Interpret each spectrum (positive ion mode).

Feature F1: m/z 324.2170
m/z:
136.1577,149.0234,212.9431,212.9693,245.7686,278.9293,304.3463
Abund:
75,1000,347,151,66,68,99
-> Ion formula C18H30NO4+; adduct and structure open. Likely class: Benzene and substituted derivatives. Confidence 0.97. RT = 6.1 min.
Peak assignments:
149.0234 = C8H5O3+

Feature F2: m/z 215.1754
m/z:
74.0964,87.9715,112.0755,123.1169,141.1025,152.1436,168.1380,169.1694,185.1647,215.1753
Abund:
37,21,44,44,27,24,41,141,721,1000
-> Ion C11H23N2O2+, likely [M+H]+ of C11H22N2O2; structure open. Confidence 0.88. RT = 6.1 min.
Structure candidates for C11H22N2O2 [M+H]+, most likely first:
CC1(C)CC(NC=O)CC(C)(C)N1CO (in silico) 14%
N-(1-methoxy-2,2,6,6-tetramethylpiperidin-4-yl)formamide, CON1C(C)(C)CC(NC=O)CC1(C)C 3%
something else 83%
Peak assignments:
74.0964 = C4H12N+
112.0755 = C6H10NO+
123.1169 = C9H15+ (loss of C2H8N2O2)
168.1380 = C10H18NO+ (loss of CH5NO)
169.1694 = C10H21N2+ (loss of CH2O2)
185.1647 = C10H21N2O+ (loss of CH2O)
215.1753 = C11H23N2O2+ (precursor)

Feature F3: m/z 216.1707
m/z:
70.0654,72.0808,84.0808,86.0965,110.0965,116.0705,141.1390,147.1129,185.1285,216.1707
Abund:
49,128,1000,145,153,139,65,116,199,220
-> Ion formula C10H22N3O2+; adduct and structure open. Confidence 0.99. RT = 6.5 min.
Peak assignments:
70.0654 = C4H8N+
72.0808 = C4H10N+
84.0808 = C5H10N+
86.0965 = C5H12N+
110.0965 = C7H12N+
116.0705 = C5H10NO2+
141.1390 = C8H17N2+ (loss of C2H5NO2)
147.1129 = C6H15N2O2+ (loss of C4H7N)
185.1285 = C9H17N2O2+ (loss of CH5N)
216.1707 = C10H22N3O2+ (precursor)

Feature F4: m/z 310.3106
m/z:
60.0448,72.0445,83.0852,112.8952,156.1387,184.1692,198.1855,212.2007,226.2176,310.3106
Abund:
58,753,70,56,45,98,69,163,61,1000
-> Ion formula C20H40NO+; adduct and structure open. Confidence 1.00. RT = 6.6 min.
Peak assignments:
60.0448 = C2H6NO+
72.0445 = C3H6NO+
83.0852 = C6H11+
156.1387 = C9H18NO+
184.1692 = C11H22NO+
198.1855 = C12H24NO+
212.2007 = C13H26NO+ (loss of C7H14)
226.2176 = C14H28NO+ (loss of C6H12)
310.3106 = C20H40NO+ (precursor)

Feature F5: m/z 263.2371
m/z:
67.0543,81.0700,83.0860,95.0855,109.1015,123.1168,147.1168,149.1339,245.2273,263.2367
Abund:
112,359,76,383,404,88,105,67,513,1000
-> Ion formula C18H31O+; adduct and structure open. Likely class: Fatty Acyls. Confidence 1.00. RT = 6.6 min.
Peak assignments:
67.0543 = C5H7+
81.0700 = C6H9+
83.0860 = C6H11+
95.0855 = C7H11+
109.1015 = C8H13+
123.1168 = C9H15+
147.1168 = C11H15+
245.2273 = C18H29+ (loss of H2O)
263.2367 = C18H31O+ (precursor)

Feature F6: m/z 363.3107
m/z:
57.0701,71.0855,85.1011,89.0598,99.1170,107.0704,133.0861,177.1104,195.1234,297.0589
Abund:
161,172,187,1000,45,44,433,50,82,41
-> Tentative: 3,6,9,12-Tetraoxatetracosan-1-ol (C20H42O5, [M+H]+), CCCCCCCCCCCCOCCOCCOCCOCCO, or a close isomer. Chain, branch and double-bond positions are not determined. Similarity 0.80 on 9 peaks. RT = 6.7 min.
Peak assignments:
57.0701 = C4H9+
71.0855 = C5H11+
85.1011 = C6H13+
99.1170 = C7H15+
107.0704 = C4H11O3+
195.1234 = C8H19O5+

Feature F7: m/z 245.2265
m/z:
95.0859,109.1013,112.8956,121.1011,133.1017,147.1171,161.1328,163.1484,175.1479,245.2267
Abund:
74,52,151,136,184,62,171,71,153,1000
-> Ion formula C18H29+; adduct and structure open. Confidence 1.00. RT = 6.7 min.
Structure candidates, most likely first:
octadeca-7,9,12,15-tetraen-6-ol, CCC=CCC=CCC=CC=CC(O)CCCCC as [M+H-H2O]+ 17%
octadeca-4,6,9,12-tetraen-3-ol, CCCCCC=CCC=CCC=CC=CC(O)CC as [M+H-H2O]+ 8%
octadeca-3,6,9,12,15-pentaene, CCC=CCC=CCC=CCC=CCC=CCC as [M+H]+ 7%
something else 68%
Peak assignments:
95.0859 = C7H11+
109.1013 = C8H13+
121.1011 = C9H13+
133.1017 = C10H13+
147.1171 = C11H15+ (loss of C7H14)
161.1328 = C12H17+ (loss of C6H12)
163.1484 = C12H19+ (loss of C6H10)
175.1479 = C13H19+ (loss of C5H10)
245.2267 = C18H29+ (precursor)

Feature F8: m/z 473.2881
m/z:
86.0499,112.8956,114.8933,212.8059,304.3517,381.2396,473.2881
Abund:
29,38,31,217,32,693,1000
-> No annotation. RT = 6.7 min

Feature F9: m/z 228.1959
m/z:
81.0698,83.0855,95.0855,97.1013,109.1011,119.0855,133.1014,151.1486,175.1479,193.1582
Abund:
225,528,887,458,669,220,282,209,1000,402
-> Ion formula C13H26NO2+; adduct and structure open. Likely class: Fatty Acyls. Confidence 1.00. RT = 6.7 min.
Peak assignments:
81.0698 = C6H9+
83.0855 = C6H11+
95.0855 = C7H11+
97.1013 = C7H13+
109.1011 = C8H13+
119.0855 = C9H11+
133.1014 = C10H13+ (loss of C3H13NO2)
151.1486 = C11H19+ (loss of C2H7NO2)
175.1479 = C13H19+ (loss of 2 H2O + NH3)
193.1582 = C13H21O+ (loss of H2O + NH3)

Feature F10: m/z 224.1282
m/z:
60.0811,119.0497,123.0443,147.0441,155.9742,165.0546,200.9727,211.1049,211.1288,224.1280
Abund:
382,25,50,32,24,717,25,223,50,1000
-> Ion formula C12H18NO3+; adduct and structure open. Confidence 0.98. RT = 6.7 min.
Peak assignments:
60.0811 = C3H10N+
123.0443 = C7H7O2+
147.0441 = C9H7O2+ (loss of C3H11NO)
165.0546 = C9H9O3+ (loss of C3H9N)
224.1280 = C12H18NO3+ (precursor)

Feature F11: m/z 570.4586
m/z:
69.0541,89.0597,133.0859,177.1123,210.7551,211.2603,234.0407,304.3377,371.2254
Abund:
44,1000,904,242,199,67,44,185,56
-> Ion C29H64NO9+, likely [M+NH4]+ of C29H60O9; structure open. Likely class: Organooxygen compounds. Confidence 0.93. RT = 6.8 min.
Structure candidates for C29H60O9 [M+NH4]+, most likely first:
CCCCCCCCCCCC(C)OCCOCCOCCOCCOCCOCCOCCOCCO 26%
CCCCCCCCCCCCCOCCOCCOCCOCCOCCOCCOCCOCCO 14%
CCCCCCCCCCC(CC)OCCOCCOCCOCCOCCOCCOCCOCCO (in silico) 4%
CCCCCCC(CCCCCC)OCCOCCOCCOCCOCCOCCOCCOCCO (in silico) 3%
something else 53%
Peak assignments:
89.0597 = C4H9O2+
133.0859 = C6H13O3+
177.1123 = C8H17O4+

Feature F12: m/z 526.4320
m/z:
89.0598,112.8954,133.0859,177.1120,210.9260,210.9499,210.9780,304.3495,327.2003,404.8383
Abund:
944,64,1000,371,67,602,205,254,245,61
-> Ion C27H60NO8+, likely [M+NH4]+ of C27H56O8; structure open. Likely class: Organooxygen compounds. Confidence 0.93. RT = 6.8 min.
Structure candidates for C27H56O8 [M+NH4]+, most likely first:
CCCCCCCCCCCCCOCCOCCOCCOCCOCCOCCOCCO 19%
CCCCCCCCCCCC(C)OCCOCCOCCOCCOCCOCCOCCO (in silico) 10%
something else 71%
Peak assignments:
327.2003 = C14H31O8+

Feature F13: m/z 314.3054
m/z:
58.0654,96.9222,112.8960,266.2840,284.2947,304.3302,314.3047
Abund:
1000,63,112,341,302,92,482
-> Ion formula C19H40NO2+; adduct and structure open. Confidence 0.99. RT = 6.8 min.
Peak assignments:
58.0654 = C3H8N+
266.2840 = C18H36N+ (loss of CH4O2)
284.2947 = C18H38NO+ (loss of CH2O)
314.3047 = C19H40NO2+ (precursor)

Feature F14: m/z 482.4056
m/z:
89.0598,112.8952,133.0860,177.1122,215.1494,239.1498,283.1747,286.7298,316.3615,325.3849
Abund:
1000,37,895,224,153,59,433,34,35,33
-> Ion C25H56NO7+, likely [M+NH4]+ of C25H52O7; structure open. Likely class: Organooxygen compounds. Confidence 0.92. RT = 6.8 min.
Structure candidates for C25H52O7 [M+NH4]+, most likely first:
CCCCCCCCCCCCCOCCOCCOCCOCCOCCOCCO 28%
CCCCCCCCCCCC(C)OCCOCCOCCOCCOCCOCCO (in silico) 6%
something else 66%
Peak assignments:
239.1498 = C10H23O6+
283.1747 = C12H27O7+

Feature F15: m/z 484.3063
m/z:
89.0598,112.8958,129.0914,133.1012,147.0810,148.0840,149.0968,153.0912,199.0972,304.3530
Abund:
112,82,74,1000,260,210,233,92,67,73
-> Ion formula C29H42NO5+; adduct and structure open. Confidence 0.99. RT = 6.8 min.
Peak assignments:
129.0914 = C7H13O2+
133.1012 = C10H13+
147.0810 = C10H11O+
149.0968 = C10H13O+
153.0912 = C9H13O2+
199.0972 = C10H15O4+

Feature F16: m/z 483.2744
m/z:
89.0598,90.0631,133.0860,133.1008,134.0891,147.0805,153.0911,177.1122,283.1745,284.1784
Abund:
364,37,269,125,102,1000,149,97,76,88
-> Ion formula C29H39O6+; adduct and structure open. Confidence 0.96. RT = 6.8 min.
Peak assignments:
133.1008 = C10H13+
147.0805 = C10H11O+
153.0911 = C9H13O2+

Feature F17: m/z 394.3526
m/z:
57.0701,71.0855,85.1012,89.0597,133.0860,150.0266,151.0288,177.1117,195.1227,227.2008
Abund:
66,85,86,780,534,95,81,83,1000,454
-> Ion C21H48NO5+, likely [M+NH4]+ of C21H44O5; structure open. Likely class: Organooxygen compounds. Confidence 0.94. RT = 6.8 min.
Structure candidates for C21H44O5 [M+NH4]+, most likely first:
2-[2-[2-(2-tridecoxyethoxy)ethoxy]ethoxy]ethanol, CCCCCCCCCCCCCOCCOCCOCCOCCO 13%
2-[2-[2-(2-tridecan-7-yloxyethoxy)ethoxy]ethoxy]ethanol, CCCCCCC(CCCCCC)OCCOCCOCCOCCO 6%
CCCCCCCCCCCC(C)OCCOCCOCCOCCO (in silico) 4%
something else 77%
Peak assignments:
57.0701 = C4H9+
71.0855 = C5H11+
85.1012 = C6H13+
195.1227 = C8H19O5+

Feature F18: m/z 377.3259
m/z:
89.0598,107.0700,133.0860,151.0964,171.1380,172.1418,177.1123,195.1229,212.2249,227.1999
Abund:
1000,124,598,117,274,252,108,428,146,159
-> Ion C21H45O5+, likely [M+H]+ of C21H44O5; structure open. Confidence 0.94. RT = 6.9 min.
Structure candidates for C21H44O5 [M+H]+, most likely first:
2-[2-[2-(2-tridecoxyethoxy)ethoxy]ethoxy]ethanol, CCCCCCCCCCCCCOCCOCCOCCOCCO 46%
something else 54%
Peak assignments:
107.0700 = C4H11O3+
151.0964 = C6H15O4+
171.1380 = C10H19O2+
195.1229 = C8H19O5+

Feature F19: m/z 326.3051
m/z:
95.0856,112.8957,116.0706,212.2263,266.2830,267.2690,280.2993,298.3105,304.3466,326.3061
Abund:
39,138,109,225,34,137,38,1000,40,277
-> Ion formula C20H40NO2+; adduct and structure open. Confidence 0.99. RT = 6.9 min.
Peak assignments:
116.0706 = C5H10NO2+
267.2690 = C18H35O+ (loss of C2H5NO)
298.3105 = C19H40NO+ (loss of CO)
326.3061 = C20H40NO2+ (precursor)

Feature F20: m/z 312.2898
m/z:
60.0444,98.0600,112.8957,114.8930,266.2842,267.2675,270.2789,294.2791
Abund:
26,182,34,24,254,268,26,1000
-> Ion formula C19H38NO2+; adduct and structure open. Confidence 0.99. RT = 7.0 min.
Peak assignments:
98.0600 = C5H8NO+
266.2842 = C18H36N+ (loss of CH2O2)
267.2675 = C18H35O+ (loss of CH3NO)
294.2791 = C19H36NO+ (loss of H2O)

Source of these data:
Organism: Komagataella phaffii
Instrument: Q Exactive HF
Preparation in this study: Yeast lipid extract; 2D LC with HILIC (BEH Amide) void volume passed to RP (HSS T3) column; Q Exactive HF, data-dependent MS/MS, positive mode.
Method: 2D HILIC-RP LC-MS/MS, positive mode, Q Exactive HF, data-dependent
Material: yeast cells lipid extract
Dataset: Komagataella phaffii lipids 2D RP HILIC
Accession: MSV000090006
